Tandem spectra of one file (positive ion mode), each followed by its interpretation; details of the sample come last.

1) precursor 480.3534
206.103 | 100.0 C8H16NO5+
462.343 | 71.7 C24H48NO7+ (loss of H2O)
444.332 | 35.3 C24H46NO6+ (loss of 2 H2O)
480.353 | 33.3 C24H50NO8+ precursor
60.045 | 31.1 C2H6NO+
86.060 | 28.1 C4H8NO+
84.045 | 25.6 C4H6NO+
342.301 | 25.0 C20H40NO3+
463.346 | 23.8
97.029 | 19.4 C5H5O2+
74.060 | 17.7 C3H8NO+
188.092 | 16.6 C8H14NO4+
186.077 | 15.7 C8H12NO4+
144.066 | 13.2 C6H10NO3+
324.290 | 12.5
102.055 | 11.2 C4H8NO2+
362.266 | 10.9
204.087 | 10.4 C8H14NO5+
95.086 | 9.6 C7H11+
318.301 | 9.3 C18H40NO3+
300.290 | 9.2 C18H38NO2+
282.279 | 9.0 C18H36NO+
207.106 | 8.9
426.322 | 8.6 C24H44NO5+ (loss of 3 H2O)
98.060 | 8.5 C5H8NO+
445.336 | 8.4
126.055 | 8.2 C6H8NO2+
156.066 | 8.0 C7H10NO3+
Annotation: The ion is C24H50NO8+. Retention 270 s.

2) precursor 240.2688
240.269 | 100.0 C16H34N+ precursor
69.070 | 22.9 C5H9+
100.112 | 21.0 C6H14N+
83.086 | 15.0 C6H11+
97.101 | 14.3 C7H13+
84.960 | 10.8
55.055 | 10.2 C4H7+
216.951 | 8.8
57.070 | 8.4 C4H9+
73.029 | 8.3
89.060 | 8.0
123.081 | 7.8
126.128 | 5.9 C8H16N+
167.155 | 5.1
95.086 | 5.1 C7H11+
166.200 | 5.1
91.890 | 4.8
91.888 | 4.6
180.996 | 4.2
72.081 | 4.1 C4H10N+
172.835 | 4.1
71.015 | 3.5
58.890 | 3.5
Annotation: The ion is C16H34N+. Retention 290 s.

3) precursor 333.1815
257.165 | 100.0 C16H21N2O+ (loss of C2H4O3)
333.181 | 55.8 C18H25N2O4+ precursor
301.155 | 28.5 C17H21N2O3+ (loss of CH4O)
258.169 | 18.3
302.162 | 12.8
245.129 | 7.8 C14H17N2O2+ (loss of C4H8O2)
260.152 | 6.6
162.092 | 5.1 C10H12NO+
120.081 | 4.8 C8H10N+
243.150 | 4.7 C15H19N2O+ (loss of C3H6O3)
286.131 | 3.9
242.142 | 3.6
228.126 | 3.3
134.097 | 3.1
213.103 | 2.9
227.118 | 2.9
241.133 | 2.8
240.139 | 2.5
283.145 | 2.4
303.166 | 2.3
315.171 | 2.2
255.149 | 2.1
287.139 | 1.9
265.134 | 1.2
246.133 | 1.2
259.172 | 1.1
284.151 | 1.0
261.158 | 1.0
Annotation: C18H25N2O4+; most likely C18H24N2O4 as [M+H]+. No structure assigned. Retention 208 s.

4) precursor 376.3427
376.342 | 100.0 C21H46NO4+ precursor
118.087 | 61.4 C5H12NO2+
100.076 | 37.3 C5H10NO+
96.044 | 18.8 C5H6NO+
72.081 | 17.9 C4H10N+
358.331 | 17.2 C21H44NO3+ (loss of H2O)
58.066 | 13.9 C3H8N+
88.076 | 8.6 C4H10NO+
76.076 | 8.6 C3H10NO+
95.086 | 7.6 C7H11+
70.066 | 7.2 C4H8N+
102.092 | 7.2 C5H12NO+
340.322 | 7.1 C21H42NO2+ (loss of 2 H2O)
90.977 | 5.3
359.336 | 5.1
182.998 | 4.3
200.124 | 4.2
109.102 | 4.1 C8H13+
81.070 | 4.1 C6H9+
86.097 | 4.0 C5H12N+
93.070 | 3.9 C7H9+
144.105 | 3.6
158.189 | 3.6
70.101 | 3.5
Annotation: Ion formula probably C21H46NO4+. Retention 286 s.

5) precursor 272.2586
254.248 | 100.0 C16H32NO+ (loss of H2O)
255.252 | 20.3
224.238 | 17.4 C15H30N+ (loss of CH4O2)
95.086 | 11.0 C7H11+
236.237 | 10.0 C16H30N+ (loss of 2 H2O)
81.070 | 9.4 C6H9+
90.977 | 9.0
69.070 | 7.8 C5H9+
67.055 | 7.2 C5H7+
83.086 | 7.2 C6H11+
232.929 | 7.1
56.050 | 6.8 C3H6N+
272.259 | 5.2 C16H34NO2+ precursor
254.212 | 5.1
109.101 | 5.1 C8H13+
55.055 | 5.0 C4H7+
93.070 | 4.8 C7H9+
121.101 | 4.5 C9H13+
57.070 | 3.7 C4H9+
84.960 | 3.5
225.241 | 3.3
79.054 | 3.1 C6H7+
97.101 | 3.1 C7H13+
228.196 | 3.0
107.086 | 2.9 C8H11+
82.065 | 2.8 C5H8N+
83.049 | 2.6 C5H7O+
88.076 | 2.6
Annotation: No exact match. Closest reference: SPB 17:1;O2 ([M+H]+ 286.2741), shifted by -14.0157 (-CH2). 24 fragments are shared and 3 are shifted. Likely C16H33NO2, observed as [M+H]+. The formula is firmer than the structure. Retention 263 s.

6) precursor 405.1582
217.042 | 100.0 C13H10ClO+
219.039 | 20.8
218.045 | 12.1
182.073 | 11.3 C10H13ClN+
91.889 | 5.8
337.359 | 3.0
140.015 | 2.6
399.840 | 2.6
317.672 | 2.5
217.798 | 2.4
131.066 | 2.3
79.904 | 2.1
79.000 | 2.0
Annotation: C21H26ClN2O4+; most likely C21H25ClN2O4 as [M+H]+. No structure assigned. Retention 205 s.
Possible structures for C21H25ClN2O4 [M+H]+ (probability): 14% O=C(O)COCCN1CCN(C(c2ccc(Cl)cc2)c2cccc(O)c2)CC1 (in silico); 8% O=C(O)COCCN1CCN(C(c2ccccc2)c2ccc(Cl)c(O)c2)CC1 (in silico); 78% not listed

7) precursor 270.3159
270.316 | 100.0 C18H40N+ precursor
254.285 | 96.2 C17H36N+ (loss of CH4)
226.253 | 23.8 C15H32N+ (loss of C3H8)
69.070 | 19.5 C5H9+
95.086 | 18.4
84.960 | 17.3
83.086 | 16.1 C6H11+
81.070 | 15.9
97.101 | 12.2 C7H13+
252.269 | 10.1
109.101 | 9.5
80.948 | 9.3
248.901 | 9.1
67.055 | 9.0
237.186 | 8.8
121.102 | 8.0
151.076 | 7.9
192.911 | 7.8
189.129 | 7.5
143.881 | 7.5
99.993 | 7.3
176.125 | 7.0
99.044 | 6.9
218.799 | 6.5
101.909 | 6.3
Annotation: The ion is C18H40N+. Retention 290 s.

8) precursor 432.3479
414.337 | 100.0 C27H44NO2+ (loss of H2O)
415.341 | 31.9
146.027 | 31.5
89.060 | 13.5
432.348 | 10.9 C27H46NO3+ precursor
91.888 | 9.3
144.045 | 8.5 C9H6NO+
255.211 | 8.2 C19H27+
112.076 | 8.2 C6H10NO+
84.081 | 8.2 C5H10N+
277.345 | 8.1
161.133 | 7.9 C12H17+
309.124 | 7.7
95.086 | 7.7 C7H11+
208.866 | 7.3
81.070 | 6.9 C6H9+
251.204 | 6.8
246.131 | 6.8
324.828 | 6.5
134.008 | 6.0
56.086 | 5.5
65.956 | 5.4
Annotation: The ion is C27H46NO3+. Retention 229 s.

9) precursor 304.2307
287.204 | 100.0 C16H31O2S+ (loss of NH3)
191.180 | 43.9 C14H23+
61.011 | 34.6 C2H5S+
209.190 | 32.5 C14H25O+ (loss of C2H9NOS)
135.117 | 28.5 C10H15+
180.102 | 23.5
69.070 | 22.0 C5H9+
83.086 | 21.7 C6H11+
95.086 | 18.3 C7H11+
57.070 | 18.0 C4H9+
288.208 | 17.7
109.102 | 17.5 C8H13+
97.101 | 16.9 C7H13+
121.101 | 16.5 C9H13+
81.070 | 13.0 C6H9+
125.097 | 12.4 C8H13O+
139.113 | 12.3 C9H15O+
90.977 | 11.4
97.065 | 11.0 C6H9O+
149.133 | 10.4 C11H17+
227.201 | 10.1 C14H27O2+ (loss of C2H7NS)
111.117 | 9.3 C8H15+
153.128 | 9.1 C10H17O+
71.086 | 8.9 C5H11+
55.055 | 8.5 C4H7+
111.081 | 8.4 C7H11O+
93.070 | 8.3 C7H9+
85.101 | 8.2 C6H13+
Annotation: The ion is C16H34NO2S+. Retention 270 s.

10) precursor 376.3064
118.050 | 100.0 C4H8NO3+
72.045 | 37.5 C3H6NO+
376.306 | 35.9 C20H42NO5+ precursor
74.060 | 17.7 C3H8NO+
358.297 | 15.5 C20H40NO4+ (loss of H2O)
88.040 | 11.2 C3H6NO2+
340.285 | 10.8 C20H38NO3+ (loss of 2 H2O)
76.040 | 10.3 C2H6NO2+
83.086 | 9.8 C6H11+
81.070 | 9.1 C6H9+
57.070 | 8.6 C4H9+
95.086 | 8.6 C7H11+
118.087 | 8.4 C5H12NO2+
69.070 | 8.4 C5H9+
237.222 | 8.2
310.275 | 7.4 C19H36NO2+ (loss of CH6O3)
71.086 | 7.3 C5H11+
97.101 | 7.3 C7H13+
77.006 | 7.0
100.076 | 6.7 C5H10NO+
219.211 | 6.2
91.890 | 5.9
227.183 | 5.2
97.065 | 5.1 C6H9O+
90.977 | 5.0
123.117 | 4.9 C9H15+
119.054 | 4.8
121.102 | 4.4 C9H13+
Annotation: C20H42NO5+; most likely C20H41NO5 as [M+H]+. No structure assigned. Class: Carboxylic acids and derivatives. Retention 292 s.
Possible structures for C20H41NO5 [M+H]+ (probability): 19% CCCCCCCCCCCCCCC(O)C(O)C(CO)NCC(=O)O (in silico); 81% not listed

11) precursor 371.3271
268.264 | 100.0 C17H34NO+
85.029 | 22.4 C4H5O2+
269.268 | 21.1
203.035 | 15.0
84.081 | 11.1 C5H10N+
95.086 | 7.4 C7H11+
132.066 | 6.6 C5H10NO3+
90.977 | 6.1
91.889 | 5.6
57.070 | 4.4 C4H9+
86.060 | 4.3 C4H8NO+
81.070 | 4.2 C6H9+
60.081 | 4.1 C3H10N+
109.102 | 4.0 C8H13+
352.284 | 3.7
83.086 | 3.6
322.275 | 3.4
346.254 | 3.4
123.117 | 3.3
184.790 | 3.2
137.859 | 3.0
274.763 | 3.0
130.066 | 2.9
107.086 | 2.9
99.044 | 2.8
142.186 | 2.6
131.862 | 2.4
Annotation: The ion is C21H43N2O3+. Retention 294 s.

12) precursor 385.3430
84.081 | 100.0 C5H10N+
385.343 | 17.0 C22H45N2O3+ precursor
130.087 | 13.2 C6H12NO2+
322.311 | 6.9 C21H40NO+ (loss of CH5NO2)
85.084 | 6.1
147.113 | 5.5 C6H15N2O2+
129.103 | 2.7
323.314 | 2.2
Annotation: C22H45N2O3+; most likely C22H44N2O3 as [M+H]+. No structure assigned. Retention 304 s.
Possible structures for C22H44N2O3 [M+H]+ (probability): 18% 2-amino-6-(hexadecanoylamino)hexanoic acid, CCCCCCCCCCCCCCCC(=O)NCCCCC(N)C(=O)O; 12% Lys-C16:0, CCCCCCCCCCCCCCCC(=O)NC(CCCCN)C(=O)O; 70% not listed

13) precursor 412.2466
271.227 | 100.0 C16H31O3+
272.230 | 15.2
62.061 | 13.8 C2H8NO+
155.011 | 8.7 C3H8O5P+
70.066 | 7.4 C4H8N+
324.327 | 7.0
72.081 | 6.8 C4H10N+
57.070 | 6.5 C4H9+
240.232 | 6.3 C15H30NO+
323.315 | 6.1
81.070 | 5.9 C6H9+
97.101 | 5.8 C7H13+
95.086 | 5.5 C7H11+
123.117 | 4.9 C9H15+
91.888 | 4.9
71.086 | 4.6 C5H11+
109.101 | 4.4 C8H13+
91.890 | 4.3
85.101 | 3.8
83.086 | 3.8
216.064 | 3.3
69.070 | 3.2
121.101 | 2.9
368.733 | 2.8
351.193 | 2.8
116.071 | 2.7
161.185 | 2.6
356.861 | 2.6
Annotation: lysophosphatidylethanolamine; LPE 13:0; C18H38NO7P; [M+H]+. Branching and the place of the chain on the backbone are not determined. Retention 268 s.

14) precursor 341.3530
86.097 | 100.0 C5H12N+
341.353 | 87.0 C21H45N2O+ precursor
324.327 | 24.4 C21H42NO+ (loss of NH3)
90.977 | 11.4
80.948 | 9.8
60.045 | 8.3 C2H6NO+
81.070 | 7.0 C6H9+
57.070 | 6.9 C4H9+
103.123 | 6.2 C5H15N2+
69.070 | 6.0 C5H9+
97.101 | 5.6 C7H13+
95.086 | 4.7 C7H11+
296.295 | 4.5 C19H38NO+ (loss of C2H7N)
87.100 | 4.1
109.102 | 4.0 C8H13+
91.890 | 4.0
239.237 | 3.9
87.044 | 3.9
196.966 | 3.5
82.945 | 3.5
71.086 | 3.3
52.008 | 3.0
78.090 | 2.9
138.092 | 2.9
167.994 | 2.8
179.144 | 2.8
Annotation: C21H45N2O+; most likely C21H44N2O as [M+H]+. No structure assigned. Retention 303 s.
Possible structures for C21H44N2O [M+H]+ (probability): 11% N-(5-aminopentyl)hexadecanamide, CCCCCCCCCCCCCCCC(=O)NCCCCCN (in silico); 89% not listed

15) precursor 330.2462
193.196 | 100.0 C14H25+
313.220 | 89.1 C18H33O2S+ (loss of NH3)
81.070 | 81.3 C6H9+
95.086 | 65.4 C7H11+
69.070 | 51.0 C5H9+
109.101 | 48.5 C8H13+
217.195 | 43.4 C16H25+
97.101 | 41.1 C7H13+
123.117 | 36.8 C9H15+
83.086 | 27.9 C6H11+
74.060 | 25.6 C3H8NO+
61.011 | 25.4 C2H5S+
67.055 | 25.1 C5H7+
111.117 | 23.1 C8H15+
119.086 | 22.8 C9H11+
121.102 | 22.8 C9H13+
135.117 | 22.5 C10H15+
161.133 | 20.4 C12H17+
133.102 | 19.5 C10H13+
93.070 | 19.4 C7H9+
137.133 | 18.1 C10H17+
235.206 | 17.6 C16H27O+ (loss of C2H9NOS)
147.117 | 16.1 C11H15+
55.055 | 15.0 C4H7+
107.086 | 14.8 C8H11+
137.097 | 13.0 C9H13O+
314.223 | 13.0
105.070 | 12.6 C8H9+
Annotation: Precursor ion composition C18H36NO2S+; no structure assigned. Retention 281 s.

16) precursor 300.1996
163.148 | 100.0 C12H19+
93.070 | 53.5 C7H9+
81.070 | 39.0 C6H9+
283.173 | 38.5 C16H27O2S+ (loss of NH3)
107.086 | 38.3 C8H11+
121.101 | 32.8 C9H13+
79.054 | 27.8 C6H7+
95.086 | 25.5 C7H11+
69.070 | 17.6 C5H9+
67.055 | 17.5 C5H7+
139.076 | 16.6 C8H11O2+
109.101 | 15.2 C8H13+
205.159 | 14.2 C14H21O+ (loss of C2H9NOS)
164.152 | 13.5
135.081 | 11.9 C9H11O+
153.091 | 11.7 C9H13O2+
161.133 | 11.3 C12H17+
187.149 | 11.3 C14H19+
123.117 | 11.0 C9H15+
121.065 | 11.0 C8H9O+
125.060 | 10.3 C7H9O2+
55.055 | 9.7 C4H7+
149.096 | 9.7 C10H13O+
89.060 | 9.3
223.169 | 8.6 C14H23O2+ (loss of C2H7NS)
83.086 | 8.5 C6H11+
123.081 | 8.4 C8H11O+
145.101 | 8.1 C11H13+
Annotation: The ion is C16H30NO2S+. Retention 246 s.

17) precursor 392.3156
149.024 | 100.0 C8H5O3+
150.027 | 17.5
71.086 | 15.4 C5H11+
357.279 | 11.8 C24H37O2+ (loss of H2O + NH3)
167.034 | 11.1
57.070 | 10.9 C4H9+
392.314 | 4.5 C24H42NO3+ precursor
358.283 | 3.2
72.089 | 2.2
339.269 | 2.0
168.037 | 2.0
135.117 | 1.8
90.977 | 1.7
215.180 | 1.6
132.066 | 1.5
95.086 | 1.5
290.246 | 1.5
86.097 | 1.4
91.888 | 1.4
126.053 | 1.4
163.149 | 1.2
93.070 | 1.2
376.332 | 1.2
105.070 | 1.1
109.101 | 1.0
230.150 | 1.0
Annotation: The ion is C24H42NO3+. Retention 298 s.

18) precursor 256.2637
95.086 | 100.0 C7H11+
109.101 | 67.6 C8H13+
81.070 | 66.8 C6H9+
67.055 | 65.0 C5H7+
256.264 | 56.0 C16H34NO+ precursor
238.253 | 53.2 C16H32N+ (loss of H2O)
83.086 | 42.2 C6H11+
69.070 | 30.6 C5H9+
97.101 | 17.4 C7H13+
55.055 | 15.1 C4H7+
123.117 | 14.1 C9H15+
239.257 | 11.7
70.065 | 10.7 C4H8N+
96.089 | 7.1
232.928 | 7.1
57.070 | 7.0 C4H9+
110.105 | 6.0
137.133 | 3.8
84.089 | 3.8
56.050 | 3.8
84.081 | 3.7
68.058 | 3.5
156.175 | 3.4
71.086 | 3.2
82.073 | 3.2
142.159 | 3.1
176.939 | 2.9
111.117 | 2.8
Annotation: The ion is C16H34NO+. Retention 278 s.

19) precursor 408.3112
355.263 | 100.0 C24H35O2+ (loss of 2 H2O + NH3)
337.253 | 43.8 C24H33O+ (loss of H9NO3)
373.274 | 36.1 C24H37O3+ (loss of H2O + NH3)
356.267 | 31.9
84.081 | 20.2
338.256 | 13.6
357.280 | 12.3
319.242 | 10.3 C24H31+ (loss of H11NO4)
374.278 | 9.6
408.311 | 8.7 C24H42NO4+ precursor
213.164 | 8.0 C16H21+
159.117 | 5.5 C12H15+
121.101 | 5.2 C9H13+
95.086 | 5.2 C7H11+
107.086 | 5.2 C8H11+
135.117 | 5.2 C10H15+
81.070 | 4.8 C6H9+
109.101 | 4.6 C8H13+
227.180 | 4.6
285.222 | 4.5
161.133 | 4.0
211.148 | 3.8
133.102 | 3.7
147.118 | 3.3
145.102 | 3.3
199.149 | 3.1
320.245 | 3.0
119.086 | 3.0
Annotation: The ion is C24H42NO4+. Retention 299 s.

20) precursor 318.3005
318.300 | 100.0 C18H40NO3+ precursor
256.264 | 40.6 C16H34NO+ (loss of C2H6O2)
88.076 | 7.8 C4H10NO+
102.091 | 7.4 C5H12NO+
257.267 | 6.2
97.065 | 5.2 C6H9O+
156.077 | 4.6
110.072 | 4.0
101.060 | 4.0 C5H9O2+
121.102 | 3.7 C9H13+
91.054 | 3.5 C7H7+
95.086 | 3.5 C7H11+
301.217 | 3.5
159.117 | 3.0
93.070 | 2.9 C7H9+
71.086 | 2.8 C5H11+
133.101 | 2.8 C10H13+
55.055 | 2.8 C4H7+
193.050 | 2.7
70.065 | 2.4 C4H8N+
69.070 | 2.3 C5H9+
80.948 | 2.3
85.101 | 2.2 C6H13+
304.355 | 2.2
233.219 | 2.2
291.111 | 2.1
212.259 | 2.0
178.868 | 2.0
Annotation: The ion is C18H40NO3+. Retention 254 s.

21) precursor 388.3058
132.066 | 100.0 C5H10NO3+
86.060 | 60.1 C4H8NO+
388.306 | 60.0 C21H42NO5+ precursor
88.076 | 19.6 C4H10NO+
102.055 | 16.4 C4H8NO2+
370.295 | 12.3 C21H40NO4+ (loss of H2O)
115.087 | 12.1
58.066 | 12.1 C3H8N+
342.300 | 11.6
90.055 | 9.9 C3H8NO2+
324.290 | 9.0 C20H38NO2+ (loss of CH2O2 + H2O)
104.071 | 8.1 C4H10NO2+
95.086 | 6.7 C7H11+
81.070 | 6.5 C6H9+
70.065 | 6.2 C4H8N+
89.060 | 5.5
60.045 | 5.2 C2H6NO+
74.060 | 4.7 C3H8NO+
67.055 | 4.7 C5H7+
352.284 | 4.6
83.086 | 4.6 C6H11+
100.076 | 4.2 C5H10NO+
116.071 | 4.0
133.069 | 3.9
69.070 | 3.6
93.070 | 3.4
349.936 | 3.4
83.941 | 3.4
Annotation: C21H42NO5+; most likely C21H41NO5 as [M+H]+. No structure assigned. Retention 280 s.

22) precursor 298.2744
298.274 | 100.0 C18H36NO2+ precursor
280.264 | 53.0 C18H34NO+ (loss of H2O)
240.232 | 50.1 C15H30NO+ (loss of C3H6O)
83.086 | 31.6 C6H11+
69.070 | 25.6 C5H9+
95.086 | 24.1 C7H11+
81.070 | 21.7 C6H9+
97.101 | 17.2 C7H13+
109.101 | 12.6 C8H13+
87.044 | 12.2 C4H7O2+
67.055 | 12.1 C5H7+
55.055 | 11.4 C4H7+
89.060 | 9.9
281.267 | 9.7
111.117 | 9.4 C8H15+
119.086 | 9.1 C9H11+
133.102 | 8.7 C10H13+
57.070 | 8.6 C4H9+
121.102 | 8.6 C9H13+
135.117 | 8.1 C10H15+
163.148 | 8.0 C12H19+
93.070 | 7.8 C7H9+
149.133 | 7.2 C11H17+
245.227 | 7.0 C18H29+ (loss of 2 H2O + NH3)
123.117 | 6.1 C9H15+
283.175 | 6.0
147.117 | 5.7 C11H15+
79.054 | 5.7 C6H7+
Annotation: The ion is C18H36NO2+. Retention 250 s.

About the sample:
Organism: Homo sapiens
Acquired on: Q Exactive
Preparation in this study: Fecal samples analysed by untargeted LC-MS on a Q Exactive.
Material: feces
Clinical group: inflammatory bowel disease
Project: IBD Stool Samples Metabolomics
Tags: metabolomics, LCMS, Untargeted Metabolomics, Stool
